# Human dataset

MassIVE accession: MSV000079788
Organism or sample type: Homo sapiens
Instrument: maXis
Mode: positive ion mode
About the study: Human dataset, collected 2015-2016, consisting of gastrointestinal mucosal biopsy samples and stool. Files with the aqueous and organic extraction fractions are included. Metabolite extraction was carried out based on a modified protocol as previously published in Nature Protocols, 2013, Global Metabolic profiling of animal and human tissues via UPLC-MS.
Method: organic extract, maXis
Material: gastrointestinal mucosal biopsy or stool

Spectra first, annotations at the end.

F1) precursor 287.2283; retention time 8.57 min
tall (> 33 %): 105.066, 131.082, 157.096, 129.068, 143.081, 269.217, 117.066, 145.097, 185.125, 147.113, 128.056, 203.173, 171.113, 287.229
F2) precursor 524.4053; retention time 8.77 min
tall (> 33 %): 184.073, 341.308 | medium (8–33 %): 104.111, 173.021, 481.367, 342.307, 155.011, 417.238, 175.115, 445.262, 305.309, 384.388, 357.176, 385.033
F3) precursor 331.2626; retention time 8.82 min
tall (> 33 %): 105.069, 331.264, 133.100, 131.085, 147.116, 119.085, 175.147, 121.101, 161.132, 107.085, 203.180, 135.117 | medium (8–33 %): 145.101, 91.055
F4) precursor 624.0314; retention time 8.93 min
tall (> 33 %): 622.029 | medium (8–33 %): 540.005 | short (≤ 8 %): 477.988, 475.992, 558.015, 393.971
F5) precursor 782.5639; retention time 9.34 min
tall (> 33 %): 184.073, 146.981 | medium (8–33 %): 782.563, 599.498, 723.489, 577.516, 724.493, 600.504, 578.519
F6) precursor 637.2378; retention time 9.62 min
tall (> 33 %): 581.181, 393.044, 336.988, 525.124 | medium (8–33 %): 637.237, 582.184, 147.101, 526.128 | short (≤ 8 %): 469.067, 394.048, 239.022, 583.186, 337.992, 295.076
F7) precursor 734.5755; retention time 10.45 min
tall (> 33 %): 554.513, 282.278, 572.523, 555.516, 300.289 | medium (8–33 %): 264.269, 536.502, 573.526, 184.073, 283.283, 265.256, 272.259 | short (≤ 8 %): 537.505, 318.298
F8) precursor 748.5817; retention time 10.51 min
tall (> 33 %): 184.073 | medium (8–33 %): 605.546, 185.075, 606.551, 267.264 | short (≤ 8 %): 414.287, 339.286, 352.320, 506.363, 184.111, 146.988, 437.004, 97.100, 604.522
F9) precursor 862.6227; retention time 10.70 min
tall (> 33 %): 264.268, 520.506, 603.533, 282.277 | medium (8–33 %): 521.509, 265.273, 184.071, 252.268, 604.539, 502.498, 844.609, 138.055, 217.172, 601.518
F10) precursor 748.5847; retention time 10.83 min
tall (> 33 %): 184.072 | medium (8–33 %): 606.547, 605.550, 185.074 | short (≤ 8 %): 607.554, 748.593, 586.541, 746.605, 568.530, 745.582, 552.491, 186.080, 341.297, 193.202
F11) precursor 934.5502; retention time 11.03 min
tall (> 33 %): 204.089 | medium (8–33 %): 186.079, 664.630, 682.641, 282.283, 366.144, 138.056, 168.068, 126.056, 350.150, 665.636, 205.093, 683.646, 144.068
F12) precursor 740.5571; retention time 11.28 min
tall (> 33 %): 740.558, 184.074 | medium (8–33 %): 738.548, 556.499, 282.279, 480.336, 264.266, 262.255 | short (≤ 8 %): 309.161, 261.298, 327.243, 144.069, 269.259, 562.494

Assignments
F1 (287.2283): Unknown.
F2 (524.4053): Composition C27H59NO6P+; not identified further. Class: Glycerophospholipids. Confidence 0.98.
Peak formulas, by exact mass: 341.308 C24H39N+• | 184.073 C5H15NO4P+ | 173.021 C3H10O6P+ | 155.011 C3H8O5P+
F3 (331.2626): Composition C22H35O2+; not identified further. Class: Fatty Acyls. Confidence 1.00.
Peak formulas, by exact mass: 331.264 precursor | 203.180 C15H23+ (loss of C7H12O2) | 175.147 C13H19+ (loss of C9H16O2) | 161.132 C12H17+ (loss of C10H18O2) | 147.116 C11H15+ (loss of C11H20O2) | 145.101 C11H13+ (loss of C11H22O2) | 135.117 C10H15+ (loss of C12H20O2) | 133.100 C10H13+ (loss of C12H22O2) | 131.085 C10H11+ | 121.101 C9H13+ | 119.085 C9H11+ | 107.085 C8H11+ | 105.069 C8H9+ | 91.055 C7H7+
F4 (624.0314): No confident match or formula.
F5 (782.5639): Composition C42H82NNaO8P+; not identified further.
Peak formulas, by exact mass: 782.563 precursor | 723.489 C39H73NaO8P+ (loss of C3H9N) | 146.981 C2H5NaO4P+
F6 (637.2378): No confident match or formula.
F7 (734.5755): Likely formula C40H79NO10 ([M+H]+, ion C40H80NO10+). Class: Sphingolipids.
Peak formulas, by exact mass: 572.523 C34H70NO5+ (loss of C6H10O5) | 554.513 C34H68NO4+ (loss of C6H12O6) | 536.502 C34H66NO3+ (loss of C6H14O7) | 318.298 C18H40NO3+ | 300.289 C18H38NO2+ | 282.278 C18H36NO+ | 272.259 C16H34NO2+ | 264.269 C18H34N+ | 184.073 C9H12O4+•
F8 (748.5817): Level 3: PC 33:0 | C41H82NO8P | [M+H]+.
Peak formulas, by exact mass: 605.546 C39H73O4+ (loss of C2H10NO4P) | 352.320 C22H42NO2+ | 339.286 C21H39O3+ | 184.111 C13H14N+ | 184.073 C5H15NO4P+
F9 (862.6227): Likely formula C46H87NO13 ([M+H]+, ion C46H88NO13+). Class: Sphingolipids. Confidence 0.99.
Peak formulas, by exact mass: 844.609 C46H86NO12+ (loss of H2O) | 604.539 C39H72O4+• | 603.533 C39H71O4+ | 520.506 C34H66NO2+ | 502.498 C34H64NO+ | 282.277 C18H36NO+ | 264.268 C18H34N+ | 252.268 C17H34N+ | 138.055 C7H8NO2+
F10 (748.5847): Lipid: PC 33:0 (C41H82NO8P, [M+H]+).
Peak formulas, by exact mass: 605.550 C39H73O4+ (loss of C2H10NO4P) | 586.541 C35H72NO5+ (loss of C6H11O3P) | 184.072 C5H15NO4P+
F11 (934.5502): No annotation.
F12 (740.5571): ether phosphatidylcholine; PC O-34:4; C42H78NO7P; [M+H]+.
Peak formulas, by exact mass: 740.558 precursor | 480.336 C28H49O4P+• | 282.279 C18H36NO+ | 264.266 C18H34N+ | 184.074 C5H15NO4P+
